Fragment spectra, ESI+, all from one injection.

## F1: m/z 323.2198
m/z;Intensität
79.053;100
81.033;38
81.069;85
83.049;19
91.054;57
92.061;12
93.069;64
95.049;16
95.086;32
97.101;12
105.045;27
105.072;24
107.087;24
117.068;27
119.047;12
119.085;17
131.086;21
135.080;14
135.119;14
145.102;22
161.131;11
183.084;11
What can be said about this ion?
Ion formula C19H31O4+; adduct and structure open. Estimated probability 1.00. Retention time: 191 s.
Peak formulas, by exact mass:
- 161.131 C12H17+
- 145.102 C11H13+
- 135.080 C9H11O+
- 131.086 C10H11+
- 119.085 C9H11+
- 107.087 C8H11+
- 97.101 C7H13+
- 95.086 C7H11+
- 95.049 C6H7O+
- 93.069 C7H9+
- 91.054 C7H7+
- 83.049 C5H7O+
- 81.069 C6H9+
- 81.033 C5H5O+
- 79.053 C6H7+

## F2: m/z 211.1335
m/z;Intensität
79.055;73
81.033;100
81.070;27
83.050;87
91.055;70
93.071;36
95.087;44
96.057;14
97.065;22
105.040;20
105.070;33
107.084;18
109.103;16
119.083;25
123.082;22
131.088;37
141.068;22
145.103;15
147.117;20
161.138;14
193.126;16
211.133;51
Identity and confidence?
Ion formula C12H19O3+; adduct and structure open. Estimated probability 0.97. Retention time: 195 s.
Peak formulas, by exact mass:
- 211.133 precursor
- 147.117 C11H15+ (loss of CH2O2 + H2O)
- 123.082 C8H11O+ (loss of C4H8O2)
- 109.103 C8H13+
- 107.084 C8H11+
- 105.070 C8H9+
- 97.065 C6H9O+
- 95.087 C7H11+
- 93.071 C7H9+
- 91.055 C7H7+
- 83.050 C5H7O+
- 81.070 C6H9+
- 81.033 C5H5O+
- 79.055 C6H7+
Candidates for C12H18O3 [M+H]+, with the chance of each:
- 2-furan-octanoic acid, O=C(O)CCCCCCCc1ccco1, p=0.21
- Jasmonic acid, CCC=CCC1C(=O)CCC1CC(=O)O, p=0.06
- not listed, p=0.73

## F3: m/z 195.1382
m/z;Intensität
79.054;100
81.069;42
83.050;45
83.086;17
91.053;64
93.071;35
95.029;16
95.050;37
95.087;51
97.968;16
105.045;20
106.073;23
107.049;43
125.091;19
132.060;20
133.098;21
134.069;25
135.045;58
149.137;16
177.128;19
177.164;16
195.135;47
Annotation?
Ion formula C12H19O2+; adduct and structure open. Estimated probability 1.00. Retention time: 199 s.
Peak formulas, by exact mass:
- 177.128 C12H17O+ (loss of H2O)
- 107.049 C7H7O+ (loss of C5H12O)
- 95.087 C7H11+
- 95.050 C6H7O+
- 93.071 C7H9+
- 91.053 C7H7+
- 83.086 C6H11+
- 83.050 C5H7O+
- 81.069 C6H9+
- 79.054 C6H7+
Candidates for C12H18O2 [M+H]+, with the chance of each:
- Sedanolide, CCCCC1OC(=O)C2=CCCCC21, p=0.13
- 6-Heptyl-2H-pyran-2-one, CCCCCCCc1cccc(=O)o1, p=0.13
- not listed, p=0.74

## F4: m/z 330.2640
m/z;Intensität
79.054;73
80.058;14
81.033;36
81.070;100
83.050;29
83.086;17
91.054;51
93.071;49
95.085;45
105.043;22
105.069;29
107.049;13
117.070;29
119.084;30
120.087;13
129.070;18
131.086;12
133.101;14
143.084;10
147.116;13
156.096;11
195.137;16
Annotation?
Ion formula C18H36NO4+; adduct and structure open. Estimated probability 1.00. Retention time: 200 s.
Peak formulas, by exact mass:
- 147.116 C11H15+
- 143.084 C11H11+
- 133.101 C10H13+
- 131.086 C10H11+
- 129.070 C10H9+
- 119.084 C9H11+
- 117.070 C9H9+
- 107.049 C7H7O+
- 105.069 C8H9+
- 95.085 C7H11+
- 93.071 C7H9+
- 91.054 C7H7+
- 83.086 C6H11+
- 83.050 C5H7O+
- 81.070 C6H9+
- 81.033 C5H5O+
- 79.054 C6H7+

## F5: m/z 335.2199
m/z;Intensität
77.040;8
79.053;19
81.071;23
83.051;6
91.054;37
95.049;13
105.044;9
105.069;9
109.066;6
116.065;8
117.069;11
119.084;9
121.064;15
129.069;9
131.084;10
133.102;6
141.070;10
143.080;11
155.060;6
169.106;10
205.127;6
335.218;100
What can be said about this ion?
C20H31O4+; most likely C20H30O4 as [M+H]+. No structure assigned. Estimated probability 0.71. Retention time: 201 s.
Peak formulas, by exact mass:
- 335.218 precursor
- 141.070 C11H9+
- 133.102 C10H13+
- 131.084 C10H11+
- 129.069 C10H9+
- 121.064 C8H9O+
- 117.069 C9H9+
- 109.066 C7H9O+
- 105.069 C8H9+
- 95.049 C6H7O+
- 91.054 C7H7+
- 81.071 C6H9+
- 79.053 C6H7+
- 77.040 C6H5+
Candidates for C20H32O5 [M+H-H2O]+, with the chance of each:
- 15-keto Prostaglandin E1, CCCCCC(=O)C=CC1C(O)CC(=O)C1CCCCCCC(=O)O, p=0.18
- not listed, p=0.82

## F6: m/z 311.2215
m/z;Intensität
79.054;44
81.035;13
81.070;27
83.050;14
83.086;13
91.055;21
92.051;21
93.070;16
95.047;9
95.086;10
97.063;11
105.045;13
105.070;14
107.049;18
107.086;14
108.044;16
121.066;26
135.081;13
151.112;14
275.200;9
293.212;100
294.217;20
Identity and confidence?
Ion formula C18H31O4+; adduct and structure open. Estimated probability 1.00. Retention time: 204 s.
Peak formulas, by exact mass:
- 293.212 C18H29O3+ (loss of H2O)
- 275.200 C18H27O2+ (loss of 2 H2O)
- 151.112 C10H15O+
- 135.081 C9H11O+
- 121.066 C8H9O+
- 107.086 C8H11+
- 107.049 C7H7O+
- 105.070 C8H9+
- 95.086 C7H11+
- 93.070 C7H9+
- 91.055 C7H7+
- 83.086 C6H11+
- 83.050 C5H7O+
- 81.070 C6H9+
- 81.035 C5H5O+
- 79.054 C6H7+

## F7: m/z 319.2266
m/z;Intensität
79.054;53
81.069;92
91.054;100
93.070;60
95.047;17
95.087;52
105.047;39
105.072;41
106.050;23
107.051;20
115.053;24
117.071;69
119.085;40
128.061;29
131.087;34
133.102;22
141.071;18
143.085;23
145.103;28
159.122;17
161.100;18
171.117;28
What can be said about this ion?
Ion formula C20H31O3+; adduct and structure open. Estimated probability 1.00. Retention time: 204 s.
Peak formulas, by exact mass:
- 171.117 C13H15+
- 145.103 C11H13+
- 143.085 C11H11+
- 141.071 C11H9+
- 133.102 C10H13+
- 131.087 C10H11+
- 119.085 C9H11+
- 117.071 C9H9+
- 115.053 C9H7+
- 107.051 C7H7O+
- 95.087 C7H11+
- 93.070 C7H9+
- 91.054 C7H7+
- 81.069 C6H9+
- 79.054 C6H7+

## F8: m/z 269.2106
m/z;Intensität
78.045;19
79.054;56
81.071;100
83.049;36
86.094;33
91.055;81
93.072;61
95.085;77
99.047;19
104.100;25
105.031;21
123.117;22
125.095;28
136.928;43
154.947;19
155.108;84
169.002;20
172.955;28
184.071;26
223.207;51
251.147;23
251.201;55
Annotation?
Ion formula probably C16H29O3+. Estimated probability 0.87. Retention time: 209 s.
Peak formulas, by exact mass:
- 251.201 C16H27O2+ (loss of H2O)
- 223.207 C15H27O+ (loss of CH2O2)
- 155.108 C9H15O2+
- 125.095 C8H13O+
- 123.117 C9H15+
- 95.085 C7H11+
- 93.072 C7H9+
- 91.055 C7H7+
- 83.049 C5H7O+
- 81.071 C6H9+
- 79.054 C6H7+

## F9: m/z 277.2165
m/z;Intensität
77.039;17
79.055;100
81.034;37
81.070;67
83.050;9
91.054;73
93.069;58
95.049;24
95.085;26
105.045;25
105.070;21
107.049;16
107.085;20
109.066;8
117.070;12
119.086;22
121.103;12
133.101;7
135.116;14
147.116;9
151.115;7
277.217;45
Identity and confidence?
Ion formula C18H29O2+; adduct and structure open. Estimated probability 1.00. Retention time: 219 s.
Peak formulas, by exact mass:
- 277.217 precursor
- 147.116 C11H15+
- 135.116 C10H15+
- 133.101 C10H13+
- 121.103 C9H13+
- 119.086 C9H11+
- 117.070 C9H9+
- 109.066 C7H9O+
- 107.085 C8H11+
- 107.049 C7H7O+
- 105.070 C8H9+
- 95.085 C7H11+
- 95.049 C6H7O+
- 93.069 C7H9+
- 91.054 C7H7+
- 83.050 C5H7O+
- 81.070 C6H9+
- 81.034 C5H5O+
- 79.055 C6H7+
- 77.039 C6H5+

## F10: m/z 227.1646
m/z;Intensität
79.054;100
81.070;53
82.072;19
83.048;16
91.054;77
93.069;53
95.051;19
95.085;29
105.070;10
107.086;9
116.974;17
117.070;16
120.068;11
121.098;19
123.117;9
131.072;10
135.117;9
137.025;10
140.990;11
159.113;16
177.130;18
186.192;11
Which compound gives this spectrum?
Ion formula C13H23O3+; adduct and structure open. Estimated probability 0.96. Retention time: 223 s.
Peak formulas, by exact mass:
- 135.117 C10H15+ (loss of C3H8O3)
- 131.072 C6H11O3+ (loss of C7H12)
- 123.117 C9H15+
- 117.070 C9H9+
- 107.086 C8H11+
- 105.070 C8H9+
- 95.085 C7H11+
- 95.051 C6H7O+
- 93.069 C7H9+
- 91.054 C7H7+
- 83.048 C5H7O+
- 81.070 C6H9+
- 79.054 C6H7+

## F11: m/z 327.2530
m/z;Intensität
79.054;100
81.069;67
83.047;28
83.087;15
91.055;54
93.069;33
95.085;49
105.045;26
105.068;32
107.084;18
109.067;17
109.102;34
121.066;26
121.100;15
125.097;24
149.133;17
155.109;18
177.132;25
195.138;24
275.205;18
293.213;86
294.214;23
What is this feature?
Ion formula C19H35O4+; adduct and structure open. Estimated probability 1.00. Retention time: 225 s.
Peak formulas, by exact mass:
- 293.213 C18H29O3+ (loss of CH6O)
- 195.138 C12H19O2+
- 149.133 C11H17+
- 125.097 C8H13O+
- 121.100 C9H13+
- 121.066 C8H9O+
- 109.102 C8H13+
- 107.084 C8H11+
- 105.068 C8H9+
- 95.085 C7H11+
- 93.069 C7H9+
- 91.055 C7H7+
- 83.087 C6H11+
- 81.069 C6H9+
- 79.054 C6H7+

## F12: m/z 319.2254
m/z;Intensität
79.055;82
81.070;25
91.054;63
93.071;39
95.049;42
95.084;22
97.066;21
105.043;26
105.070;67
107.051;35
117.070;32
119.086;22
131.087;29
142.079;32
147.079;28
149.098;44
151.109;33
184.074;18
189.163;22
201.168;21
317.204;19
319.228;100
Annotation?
Ion formula C20H31O3+; adduct and structure open. Estimated probability 1.00. Retention time: 228 s.
Peak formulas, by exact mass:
- 319.228 precursor
- 189.163 C14H21+
- 147.079 C10H11O+
- 131.087 C10H11+
- 119.086 C9H11+
- 117.070 C9H9+
- 107.051 C7H7O+
- 105.070 C8H9+
- 97.066 C6H9O+
- 95.084 C7H11+
- 95.049 C6H7O+
- 93.071 C7H9+
- 91.054 C7H7+
- 81.070 C6H9+
- 79.055 C6H7+

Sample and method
Organism: Mus musculus
Acquired on: maXis
This injection: health: chronic Trypanosoma cruzi infection (Chagas disease); material: heart tissue
Project: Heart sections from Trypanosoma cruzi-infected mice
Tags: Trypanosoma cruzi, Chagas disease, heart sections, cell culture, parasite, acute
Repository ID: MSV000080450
